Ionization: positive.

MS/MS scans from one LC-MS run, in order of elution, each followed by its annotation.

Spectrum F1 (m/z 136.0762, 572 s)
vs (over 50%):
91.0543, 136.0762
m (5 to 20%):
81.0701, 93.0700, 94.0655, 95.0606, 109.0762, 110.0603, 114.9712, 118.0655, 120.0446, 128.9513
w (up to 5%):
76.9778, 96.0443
Fragments: 120.0446 C7H6NO+, 110.0603 C6H8NO+, 93.0700 C7H9+, 91.0543 C7H7+. The ion is C8H10NO+.

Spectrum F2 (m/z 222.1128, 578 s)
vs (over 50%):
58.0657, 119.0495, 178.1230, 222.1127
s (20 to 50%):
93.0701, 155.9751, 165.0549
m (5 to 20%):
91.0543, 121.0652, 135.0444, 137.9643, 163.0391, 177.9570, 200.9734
Fragment formulas: 178.1230 C11H16NO+, 119.0495 C8H7O+. The ion is C12H16NO3+.

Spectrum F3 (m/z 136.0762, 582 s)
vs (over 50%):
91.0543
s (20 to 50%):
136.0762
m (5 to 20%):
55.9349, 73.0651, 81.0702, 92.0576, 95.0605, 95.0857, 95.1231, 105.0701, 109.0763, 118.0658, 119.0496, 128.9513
Assigned ions: 119.0496 C8H7O+, 118.0658 C8H8N+, 91.0543 C7H7+, 81.0702 C6H9+. The ion is C8H10NO+. Class: Benzene and substituted derivatives.

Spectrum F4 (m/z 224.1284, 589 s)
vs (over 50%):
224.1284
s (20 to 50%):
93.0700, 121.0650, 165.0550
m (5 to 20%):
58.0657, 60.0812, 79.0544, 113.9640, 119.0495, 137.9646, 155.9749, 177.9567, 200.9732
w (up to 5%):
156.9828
Fragments: 165.0550 C9H9O3+, 121.0650 C8H9O+, 93.0700 C7H9+, 58.0657 C3H8N+. The ion is C12H18NO3+.

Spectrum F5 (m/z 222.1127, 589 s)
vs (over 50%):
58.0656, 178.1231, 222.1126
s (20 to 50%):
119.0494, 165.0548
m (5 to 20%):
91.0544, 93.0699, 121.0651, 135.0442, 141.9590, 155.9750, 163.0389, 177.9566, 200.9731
The ion is C12H16NO3+.

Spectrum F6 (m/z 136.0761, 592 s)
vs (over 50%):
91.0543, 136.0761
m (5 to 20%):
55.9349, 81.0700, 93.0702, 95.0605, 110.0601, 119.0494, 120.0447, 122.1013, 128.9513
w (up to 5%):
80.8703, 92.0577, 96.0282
Assigned ions: 120.0447 C7H6NO+, 119.0494 C8H7O+, 91.0543 C7H7+, 81.0700 C6H9+. The ion is C8H10NO+.

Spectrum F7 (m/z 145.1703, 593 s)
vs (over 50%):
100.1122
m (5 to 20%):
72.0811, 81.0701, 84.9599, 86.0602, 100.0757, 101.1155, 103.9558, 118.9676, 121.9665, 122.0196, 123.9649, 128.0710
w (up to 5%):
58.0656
Main product ions: 100.1122 C6H14N+, 72.0811 C4H10N+, 58.0656 C3H8N+. Ion C8H21N2+, likely [M+H]+ of C8H20N2; structure open. Class: Organonitrogen compounds.

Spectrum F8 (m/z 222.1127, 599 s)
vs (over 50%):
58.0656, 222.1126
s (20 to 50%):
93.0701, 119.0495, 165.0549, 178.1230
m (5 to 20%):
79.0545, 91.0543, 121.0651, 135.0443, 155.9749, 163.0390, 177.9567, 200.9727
Fragment formulas: 178.1230 C11H16NO+, 119.0495 C8H7O+, 58.0656 C3H8N+. The ion is C12H16NO3+.
